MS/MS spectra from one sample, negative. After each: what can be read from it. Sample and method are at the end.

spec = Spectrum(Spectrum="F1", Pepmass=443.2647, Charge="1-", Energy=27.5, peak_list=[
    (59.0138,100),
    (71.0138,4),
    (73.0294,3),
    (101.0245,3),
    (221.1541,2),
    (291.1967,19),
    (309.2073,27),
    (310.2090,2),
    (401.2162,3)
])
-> Ion formula C23H39O8-; adduct and structure open. Confidence 0.95.
Peak formulas, by exact mass: m/z 59.0138 C2H3O2-; m/z 291.1967 C18H27O3- loss of C5H12O5; m/z 309.2073 C18H29O4- loss of C5H10O4

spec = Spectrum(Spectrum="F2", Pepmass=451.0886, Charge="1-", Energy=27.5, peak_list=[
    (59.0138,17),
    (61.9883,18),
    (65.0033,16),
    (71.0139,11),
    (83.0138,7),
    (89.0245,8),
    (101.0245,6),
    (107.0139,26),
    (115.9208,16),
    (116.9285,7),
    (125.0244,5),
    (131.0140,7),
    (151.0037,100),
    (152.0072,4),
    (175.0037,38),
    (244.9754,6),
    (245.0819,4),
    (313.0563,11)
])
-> Ion formula C20H19O12-; adduct and structure open. Confidence 0.99.
Peak formulas, by exact mass: m/z 59.0138 C2H3O2-; m/z 65.0033 C4HO-; m/z 71.0139 C3H3O2-; m/z 83.0138 C4H3O2-; m/z 89.0245 C3H5O3-; m/z 101.0245 C4H5O3-; m/z 125.0244 C6H5O3-; m/z 245.0819 C14H13O4-

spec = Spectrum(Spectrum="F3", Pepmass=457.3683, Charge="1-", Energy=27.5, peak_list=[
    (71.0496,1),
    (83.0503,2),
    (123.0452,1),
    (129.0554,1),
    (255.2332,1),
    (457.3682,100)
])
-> Ion formula C30H49O3-; adduct and structure open. Confidence 0.91.
Peak formulas, by exact mass: m/z 71.0496 C4H7O-; m/z 83.0503 C5H7O-; m/z 123.0452 C7H7O2-; m/z 129.0554 C6H9O3-; m/z 255.2332 C16H31O2-; m/z 457.3682 precursor

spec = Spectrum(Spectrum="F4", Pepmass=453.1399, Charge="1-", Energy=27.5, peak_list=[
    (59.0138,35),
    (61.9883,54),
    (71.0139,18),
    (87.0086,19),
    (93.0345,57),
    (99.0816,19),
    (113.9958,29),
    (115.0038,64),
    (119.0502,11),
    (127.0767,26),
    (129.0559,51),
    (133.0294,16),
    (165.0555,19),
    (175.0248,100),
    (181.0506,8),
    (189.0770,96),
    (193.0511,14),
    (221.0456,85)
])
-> Ion formula C21H25O11-; adduct and structure open. Confidence 0.98.
Peak formulas, by exact mass: m/z 59.0138 C2H3O2-; m/z 71.0139 C3H3O2-; m/z 87.0086 C3H3O3-; m/z 93.0345 C6H5O-; m/z 99.0816 C6H11O-; m/z 113.9958 C4H2O4-•; m/z 115.0038 C4H3O4-; m/z 119.0502 C8H7O-; m/z 127.0767 C7H11O2-; m/z 129.0559 C6H9O3-; m/z 133.0294 C8H5O2-; m/z 165.0555 C9H9O3-; m/z 175.0248 C6H7O6-; m/z 181.0506 C9H9O4-; m/z 189.0770 C8H13O5-; m/z 193.0511 C10H9O4-; m/z 221.0456 C11H9O5-

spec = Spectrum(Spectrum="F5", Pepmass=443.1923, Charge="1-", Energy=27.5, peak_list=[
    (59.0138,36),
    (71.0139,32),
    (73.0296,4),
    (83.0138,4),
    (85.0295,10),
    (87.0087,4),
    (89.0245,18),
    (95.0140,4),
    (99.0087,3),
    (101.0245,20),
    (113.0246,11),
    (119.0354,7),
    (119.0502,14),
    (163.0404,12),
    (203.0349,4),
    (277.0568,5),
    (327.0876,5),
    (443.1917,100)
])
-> C21H31O10-; most likely C21H32O10 as [M-H]-. No structure assigned. Likely class: Prenol lipids. Confidence 0.95.
Possible structures for C21H32O10 [M-H]- (probability): dihydrophaseic acid 4-O-glucoside, CC(C=CC1(O)C2(C)COC1(C)CC(OC1OC(CO)C(O)C(O)C1O)C2)=CC(=O)O 0.16; not listed 0.84
Peak formulas, by exact mass: m/z 59.0138 C2H3O2-; m/z 71.0139 C3H3O2-; m/z 73.0296 C3H5O2-; m/z 83.0138 C4H3O2-; m/z 85.0295 C4H5O2-; m/z 87.0087 C3H3O3-; m/z 89.0245 C3H5O3-; m/z 95.0140 C5H3O2-; m/z 99.0087 C4H3O3-; m/z 101.0245 C4H5O3-; m/z 113.0246 C5H5O3-; m/z 119.0354 C4H7O4-; m/z 119.0502 C8H7O-; m/z 163.0404 C9H7O3-; m/z 203.0349 C11H7O4-; m/z 277.0568 C10H13O9- loss of C11H18O; m/z 327.0876 C18H15O6- loss of C3H16O4; m/z 443.1917 precursor

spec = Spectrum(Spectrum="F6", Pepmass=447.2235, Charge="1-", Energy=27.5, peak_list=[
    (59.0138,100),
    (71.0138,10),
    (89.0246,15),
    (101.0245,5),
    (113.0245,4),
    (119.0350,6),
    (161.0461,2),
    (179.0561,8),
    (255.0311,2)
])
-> Ion formula C21H35O10-; adduct and structure open. Likely class: Prenol lipids. Confidence 1.00.
Peak formulas, by exact mass: m/z 59.0138 C2H3O2-; m/z 71.0138 C3H3O2-; m/z 89.0246 C3H5O3-; m/z 101.0245 C4H5O3-; m/z 113.0245 C5H5O3-; m/z 119.0350 C4H7O4-; m/z 179.0561 C6H11O6-

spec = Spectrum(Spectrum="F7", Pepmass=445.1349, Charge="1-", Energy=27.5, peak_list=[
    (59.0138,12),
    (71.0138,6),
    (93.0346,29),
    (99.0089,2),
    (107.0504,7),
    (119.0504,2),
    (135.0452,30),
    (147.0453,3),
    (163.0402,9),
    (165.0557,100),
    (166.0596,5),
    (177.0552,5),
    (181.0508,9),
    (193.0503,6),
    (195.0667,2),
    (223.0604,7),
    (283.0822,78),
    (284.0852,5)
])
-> C19H25O12-; most likely C19H26O12 as [M-H]-. No structure assigned. Confidence 0.99.
Peak formulas, by exact mass: m/z 59.0138 C2H3O2-; m/z 71.0138 C3H3O2-; m/z 93.0346 C6H5O-; m/z 107.0504 C7H7O-; m/z 135.0452 C8H7O2-; m/z 163.0402 C9H7O3-; m/z 165.0557 C9H9O3-; m/z 181.0508 C9H9O4-; m/z 193.0503 C10H9O4-

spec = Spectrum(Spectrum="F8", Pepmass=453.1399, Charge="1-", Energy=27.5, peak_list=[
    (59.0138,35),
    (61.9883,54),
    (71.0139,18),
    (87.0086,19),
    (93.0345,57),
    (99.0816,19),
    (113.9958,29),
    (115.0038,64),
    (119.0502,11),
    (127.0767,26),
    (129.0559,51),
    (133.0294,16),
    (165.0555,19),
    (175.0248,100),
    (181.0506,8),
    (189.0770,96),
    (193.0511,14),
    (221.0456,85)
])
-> Ion formula C21H25O11-; adduct and structure open. Confidence 0.98.
Peak formulas, by exact mass: m/z 59.0138 C2H3O2-; m/z 71.0139 C3H3O2-; m/z 87.0086 C3H3O3-; m/z 93.0345 C6H5O-; m/z 99.0816 C6H11O-; m/z 113.9958 C4H2O4-•; m/z 115.0038 C4H3O4-; m/z 119.0502 C8H7O-; m/z 127.0767 C7H11O2-; m/z 129.0559 C6H9O3-; m/z 133.0294 C8H5O2-; m/z 165.0555 C9H9O3-; m/z 175.0248 C6H7O6-; m/z 181.0506 C9H9O4-; m/z 189.0770 C8H13O5-; m/z 193.0511 C10H9O4-; m/z 221.0456 C11H9O5-

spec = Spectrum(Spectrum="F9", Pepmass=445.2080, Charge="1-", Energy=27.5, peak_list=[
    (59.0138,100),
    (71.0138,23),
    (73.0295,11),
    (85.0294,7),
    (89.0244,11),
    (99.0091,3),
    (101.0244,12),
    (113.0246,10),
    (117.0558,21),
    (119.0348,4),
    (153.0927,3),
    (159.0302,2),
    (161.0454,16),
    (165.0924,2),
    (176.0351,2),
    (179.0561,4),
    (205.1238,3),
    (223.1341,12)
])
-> Ion formula C21H33O10-; adduct and structure open. Likely class: Prenol lipids. Confidence 0.99.
Possible structures (probability): CC(C=CC1(O)C(C)(C)CC(OC2OC(CO)C(O)C(O)C2O)CC1(C)O)=CC(=O)O as [M-H]- 0.05; CC(=O)C=CC=C1C(C)(C)CC(OC2OC(CO)C(O)C(O)C2O)CC1(C)O as [M+HCOO]- 0.04; CC(=CCC(COC1OC(CO)C(O)C(O)C1O)C(C)C(=O)O)CC1CC(C)C(=O)O1 as [M-H]- 0.03; not listed 0.88
Peak formulas, by exact mass: m/z 59.0138 C2H3O2-; m/z 71.0138 C3H3O2-; m/z 73.0295 C3H5O2-; m/z 85.0294 C4H5O2-; m/z 89.0244 C3H5O3-; m/z 101.0244 C4H5O3-; m/z 113.0246 C5H5O3-; m/z 117.0558 C5H9O3-; m/z 161.0454 C6H9O5-; m/z 179.0561 C6H11O6-; m/z 223.1341 C13H19O3-

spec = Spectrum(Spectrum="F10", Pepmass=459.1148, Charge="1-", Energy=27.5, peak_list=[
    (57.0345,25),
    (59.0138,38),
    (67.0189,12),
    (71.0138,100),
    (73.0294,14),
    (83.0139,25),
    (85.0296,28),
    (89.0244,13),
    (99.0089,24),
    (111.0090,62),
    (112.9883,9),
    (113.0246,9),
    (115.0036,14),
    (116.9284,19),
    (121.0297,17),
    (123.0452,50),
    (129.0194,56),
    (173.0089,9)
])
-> C19H23O13-; most likely C19H24O13 as [M-H]-. No structure assigned. Confidence 0.95.
Peak formulas, by exact mass: m/z 57.0345 C3H5O-; m/z 59.0138 C2H3O2-; m/z 67.0189 C4H3O-; m/z 71.0138 C3H3O2-; m/z 73.0294 C3H5O2-; m/z 83.0139 C4H3O2-; m/z 85.0296 C4H5O2-; m/z 89.0244 C3H5O3-; m/z 99.0089 C4H3O3-; m/z 111.0090 C5H3O3-; m/z 112.9883 C4HO4-; m/z 113.0246 C5H5O3-; m/z 115.0036 C4H3O4-; m/z 121.0297 C7H5O2-; m/z 123.0452 C7H7O2-; m/z 129.0194 C5H5O4-; m/z 173.0089 C6H5O6-

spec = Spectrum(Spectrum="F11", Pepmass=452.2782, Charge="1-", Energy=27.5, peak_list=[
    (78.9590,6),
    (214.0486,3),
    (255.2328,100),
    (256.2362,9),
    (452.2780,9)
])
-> Level 3: LPE 16:0 | C21H44NO7P | [M-H]-.
Peak formulas, by exact mass: m/z 78.9590 O3P-; m/z 255.2328 C16H31O2- loss of C5H12NO5P; m/z 452.2780 precursor

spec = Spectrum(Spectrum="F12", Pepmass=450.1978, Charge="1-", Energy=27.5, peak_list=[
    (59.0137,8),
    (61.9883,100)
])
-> Formula only (level 4): ion C19H32NO11-; adduct uncertain.
Peak formulas, by exact mass: m/z 59.0137 C2H3O2-

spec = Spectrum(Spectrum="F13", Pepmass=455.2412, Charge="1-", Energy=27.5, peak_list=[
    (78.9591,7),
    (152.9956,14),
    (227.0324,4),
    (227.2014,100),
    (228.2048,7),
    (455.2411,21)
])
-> lysophosphatidylglycerol; LPG 14:0; C20H41O9P; [M-H]-.
Peak formulas, by exact mass: m/z 78.9591 O3P-; m/z 152.9956 C3H6O5P-; m/z 227.2014 C14H27O2-; m/z 455.2411 precursor

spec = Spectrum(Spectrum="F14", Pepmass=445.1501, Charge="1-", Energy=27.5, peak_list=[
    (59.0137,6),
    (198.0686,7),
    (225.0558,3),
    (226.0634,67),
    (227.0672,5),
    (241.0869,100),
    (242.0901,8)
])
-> C23H25O9-; most likely C23H26O9 as [M-H]-. No structure assigned. Likely class: Stilbenes. Confidence 0.97.
Peak formulas, by exact mass: m/z 59.0137 C2H3O2-; m/z 226.0634 C14H10O3-•; m/z 241.0869 C15H13O3-

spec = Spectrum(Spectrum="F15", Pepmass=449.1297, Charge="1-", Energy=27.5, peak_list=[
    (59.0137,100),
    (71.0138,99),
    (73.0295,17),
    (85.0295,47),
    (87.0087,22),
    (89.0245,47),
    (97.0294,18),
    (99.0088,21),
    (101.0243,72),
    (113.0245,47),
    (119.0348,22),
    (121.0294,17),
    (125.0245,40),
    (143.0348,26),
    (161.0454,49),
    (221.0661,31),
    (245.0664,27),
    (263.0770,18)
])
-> Level 3: related to the [M-H]- ion of Orcinol gentiobioside, Cc1cc(O)cc(OC2OC(COC3OC(CO)C(O)C(O)C3O)C(O)C(O)C2O)c1, with +O -CH2 (+1.9793 Da). Formula C18H26O13, [M-H]-. The link is tentative.
Peak formulas, by exact mass: m/z 59.0137 C2H3O2-; m/z 71.0138 C3H3O2-; m/z 73.0295 C3H5O2-; m/z 85.0295 C4H5O2-; m/z 87.0087 C3H3O3-; m/z 89.0245 C3H5O3-; m/z 97.0294 C5H5O2-; m/z 99.0088 C4H3O3-; m/z 101.0243 C4H5O3-; m/z 113.0245 C5H5O3-; m/z 119.0348 C4H7O4-; m/z 125.0245 C6H5O3-; m/z 143.0348 C6H7O4-; m/z 161.0454 C6H9O5-

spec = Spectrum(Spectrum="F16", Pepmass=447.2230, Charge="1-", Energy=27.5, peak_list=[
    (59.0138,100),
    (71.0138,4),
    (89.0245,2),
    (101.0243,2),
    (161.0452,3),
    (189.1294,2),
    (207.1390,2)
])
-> Ion formula C21H35O10-; adduct and structure open. Likely class: Prenol lipids. Confidence 1.00.
Peak formulas, by exact mass: m/z 59.0138 C2H3O2-

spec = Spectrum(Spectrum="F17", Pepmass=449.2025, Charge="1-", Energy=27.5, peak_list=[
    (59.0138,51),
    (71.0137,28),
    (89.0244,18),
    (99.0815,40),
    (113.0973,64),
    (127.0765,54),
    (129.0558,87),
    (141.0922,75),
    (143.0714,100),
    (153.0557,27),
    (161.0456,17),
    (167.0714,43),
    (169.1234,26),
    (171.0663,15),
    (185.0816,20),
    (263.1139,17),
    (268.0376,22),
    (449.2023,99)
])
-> Best ion formula, uncertain: C20H33O11-. Confidence 0.82.
Peak formulas, by exact mass: m/z 59.0138 C2H3O2-; m/z 71.0137 C3H3O2-; m/z 89.0244 C3H5O3-; m/z 99.0815 C6H11O-; m/z 113.0973 C7H13O-; m/z 127.0765 C7H11O2-; m/z 129.0558 C6H9O3-; m/z 141.0922 C8H13O2-; m/z 143.0714 C7H11O3-; m/z 153.0557 C8H9O3-; m/z 161.0456 C6H9O5-; m/z 167.0714 C9H11O3-; m/z 169.1234 C10H17O2-; m/z 171.0663 C8H11O4-; m/z 185.0816 C9H13O4-; m/z 263.1139 C11H19O7- loss of C9H14O4; m/z 449.2023 precursor

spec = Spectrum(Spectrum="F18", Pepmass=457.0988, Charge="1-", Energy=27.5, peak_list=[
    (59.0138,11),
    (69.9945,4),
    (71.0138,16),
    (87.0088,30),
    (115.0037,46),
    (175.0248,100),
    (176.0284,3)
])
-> Best ion formula, uncertain: C19H21O13-. Confidence 0.51.
Peak formulas, by exact mass: m/z 59.0138 C2H3O2-; m/z 71.0138 C3H3O2-; m/z 87.0088 C3H3O3-; m/z 115.0037 C4H3O4-; m/z 175.0248 C6H7O6-

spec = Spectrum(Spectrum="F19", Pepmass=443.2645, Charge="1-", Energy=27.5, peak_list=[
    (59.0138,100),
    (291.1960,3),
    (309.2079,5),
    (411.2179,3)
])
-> Ion formula C23H39O8-; adduct and structure open. Confidence 0.95.
Peak formulas, by exact mass: m/z 59.0138 C2H3O2-; m/z 309.2079 C18H29O4- loss of C5H10O4

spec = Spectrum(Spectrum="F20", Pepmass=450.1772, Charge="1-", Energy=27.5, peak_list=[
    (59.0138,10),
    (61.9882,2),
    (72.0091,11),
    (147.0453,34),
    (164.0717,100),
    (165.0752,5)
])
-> Formula C22H29NO9 ([M-H]-), rings plus double bonds: 9. No structure assigned.
Peak formulas, by exact mass: m/z 59.0138 C2H3O2-; m/z 72.0091 C2H2NO2-; m/z 147.0453 C9H7O2-; m/z 164.0717 C9H10NO2-

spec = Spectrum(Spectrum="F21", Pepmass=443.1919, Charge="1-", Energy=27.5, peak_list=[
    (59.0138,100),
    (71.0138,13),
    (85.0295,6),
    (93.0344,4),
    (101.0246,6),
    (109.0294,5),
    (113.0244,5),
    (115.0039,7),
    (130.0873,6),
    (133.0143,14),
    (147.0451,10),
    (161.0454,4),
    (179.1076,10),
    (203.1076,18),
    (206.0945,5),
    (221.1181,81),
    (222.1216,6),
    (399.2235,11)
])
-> Ion formula C21H31O10-; adduct and structure open. Confidence 1.00.
Peak formulas, by exact mass: m/z 59.0138 C2H3O2-; m/z 71.0138 C3H3O2-; m/z 85.0295 C4H5O2-; m/z 93.0344 C6H5O-; m/z 101.0246 C4H5O3-; m/z 109.0294 C6H5O2-; m/z 113.0244 C5H5O3-; m/z 115.0039 C4H3O4-; m/z 133.0143 C4H5O5-; m/z 147.0451 C9H7O2-; m/z 161.0454 C6H9O5-; m/z 179.1076 C11H15O2-; m/z 203.1076 C13H15O2-; m/z 221.1181 C13H17O3-

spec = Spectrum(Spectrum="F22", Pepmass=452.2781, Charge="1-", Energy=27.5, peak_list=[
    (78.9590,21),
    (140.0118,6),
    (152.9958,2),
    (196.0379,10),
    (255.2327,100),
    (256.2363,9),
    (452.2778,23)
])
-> Fragments are those of a lysophosphatidylethanolamine. Mass fits LPE 16:0, C21H44NO7P, as [M-H]-. Branching and the place of the chain on the backbone are not determined.
Peak formulas, by exact mass: m/z 78.9590 O3P-; m/z 140.0118 C2H7NO4P-; m/z 196.0379 C5H11NO5P-; m/z 452.2778 precursor

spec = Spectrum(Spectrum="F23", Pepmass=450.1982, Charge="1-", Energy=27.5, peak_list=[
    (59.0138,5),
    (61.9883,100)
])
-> Formula only (level 4): ion C19H32NO11-; adduct uncertain.
Peak formulas, by exact mass: m/z 59.0138 C2H3O2-

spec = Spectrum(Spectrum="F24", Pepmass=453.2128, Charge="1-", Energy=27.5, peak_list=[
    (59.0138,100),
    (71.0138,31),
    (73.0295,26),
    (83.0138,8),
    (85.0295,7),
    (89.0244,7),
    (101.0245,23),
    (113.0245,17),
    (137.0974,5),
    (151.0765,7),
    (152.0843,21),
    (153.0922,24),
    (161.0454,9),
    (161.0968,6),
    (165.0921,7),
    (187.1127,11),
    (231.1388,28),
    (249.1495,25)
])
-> C23H33O9-; most likely C23H34O9 as [M-H]-. No structure assigned. Confidence 0.95.
Peak formulas, by exact mass: m/z 59.0138 C2H3O2-; m/z 71.0138 C3H3O2-; m/z 73.0295 C3H5O2-; m/z 83.0138 C4H3O2-; m/z 85.0295 C4H5O2-; m/z 89.0244 C3H5O3-; m/z 101.0245 C4H5O3-; m/z 113.0245 C5H5O3-; m/z 137.0974 C9H13O-; m/z 151.0765 C9H11O2-; m/z 152.0843 C9H12O2-•; m/z 153.0922 C9H13O2-; m/z 161.0454 C6H9O5-; m/z 161.0968 C11H13O-; m/z 165.0921 C10H13O2-; m/z 187.1127 C13H15O-; m/z 249.1495 C15H21O3-

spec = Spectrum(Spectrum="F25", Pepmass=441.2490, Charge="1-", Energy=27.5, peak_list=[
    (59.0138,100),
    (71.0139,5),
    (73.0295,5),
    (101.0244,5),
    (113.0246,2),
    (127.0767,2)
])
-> C23H37O8-; most likely C23H38O8 as [M-H]-. No structure assigned. Confidence 0.93.
Peak formulas, by exact mass: m/z 59.0138 C2H3O2-; m/z 71.0139 C3H3O2-; m/z 73.0295 C3H5O2-; m/z 101.0244 C4H5O3-

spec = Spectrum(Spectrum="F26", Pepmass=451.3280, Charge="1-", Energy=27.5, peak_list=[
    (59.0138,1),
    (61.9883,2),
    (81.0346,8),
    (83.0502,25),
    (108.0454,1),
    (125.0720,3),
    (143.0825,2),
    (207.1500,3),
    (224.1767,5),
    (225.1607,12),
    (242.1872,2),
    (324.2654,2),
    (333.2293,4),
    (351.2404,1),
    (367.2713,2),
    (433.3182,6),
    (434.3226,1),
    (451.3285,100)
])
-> Ion formula C24H43N4O4-; adduct and structure open. Likely class: Lactams. Confidence 0.98.
Peak formulas, by exact mass: m/z 59.0138 C2H3O2-; m/z 81.0346 C5H5O-; m/z 83.0502 C5H7O-; m/z 108.0454 C6H6NO-; m/z 125.0720 C6H9N2O-; m/z 143.0825 C6H11N2O2-; m/z 207.1500 C12H19N2O-; m/z 224.1767 C12H22N3O-; m/z 225.1607 C12H21N2O2-; m/z 242.1872 C12H24N3O2-; m/z 351.2404 C18H31N4O3- loss of C6H12O; m/z 451.3285 precursor

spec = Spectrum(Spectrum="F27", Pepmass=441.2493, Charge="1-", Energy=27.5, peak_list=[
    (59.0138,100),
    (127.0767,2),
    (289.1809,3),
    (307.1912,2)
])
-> Ion formula C23H37O8-; adduct and structure open. Confidence 0.96.
Peak formulas, by exact mass: m/z 59.0138 C2H3O2-

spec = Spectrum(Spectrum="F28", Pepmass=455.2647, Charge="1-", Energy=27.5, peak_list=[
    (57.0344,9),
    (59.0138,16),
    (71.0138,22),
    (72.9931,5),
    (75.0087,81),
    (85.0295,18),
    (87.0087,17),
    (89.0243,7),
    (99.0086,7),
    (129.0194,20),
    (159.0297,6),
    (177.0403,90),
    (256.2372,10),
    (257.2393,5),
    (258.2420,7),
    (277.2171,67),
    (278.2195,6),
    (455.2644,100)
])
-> Ion formula C24H39O8-; adduct and structure open. Confidence 1.00.
Peak formulas, by exact mass: m/z 57.0344 C3H5O-; m/z 59.0138 C2H3O2-; m/z 71.0138 C3H3O2-; m/z 72.9931 C2HO3-; m/z 75.0087 C2H3O3-; m/z 85.0295 C4H5O2-; m/z 87.0087 C3H3O3-; m/z 89.0243 C3H5O3-; m/z 99.0086 C4H3O3-; m/z 129.0194 C5H5O4-; m/z 159.0297 C6H7O5-; m/z 177.0403 C6H9O6-; m/z 455.2644 precursor

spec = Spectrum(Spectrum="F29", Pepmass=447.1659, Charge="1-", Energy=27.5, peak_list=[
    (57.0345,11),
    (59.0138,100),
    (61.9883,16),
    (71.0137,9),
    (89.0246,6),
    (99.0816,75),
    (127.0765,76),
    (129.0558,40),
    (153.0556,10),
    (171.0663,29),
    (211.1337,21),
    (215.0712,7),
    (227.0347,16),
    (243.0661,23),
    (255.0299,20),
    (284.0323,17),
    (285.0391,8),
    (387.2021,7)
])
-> Ion formula C23H27O9-; adduct and structure open. Confidence 0.97.
Peak formulas, by exact mass: m/z 57.0345 C3H5O-; m/z 59.0138 C2H3O2-; m/z 71.0137 C3H3O2-; m/z 89.0246 C3H5O3-; m/z 99.0816 C6H11O-; m/z 127.0765 C7H11O2-; m/z 129.0558 C6H9O3-; m/z 153.0556 C8H9O3-; m/z 171.0663 C8H11O4-; m/z 211.1337 C12H19O3-; m/z 215.0712 C13H11O3-

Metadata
Species named by the depositors: Bletilla striata
Instrument: Q Exactive
Dataset: Reference metabolome of Bletilla striata, several tissues, redundant spectra removed
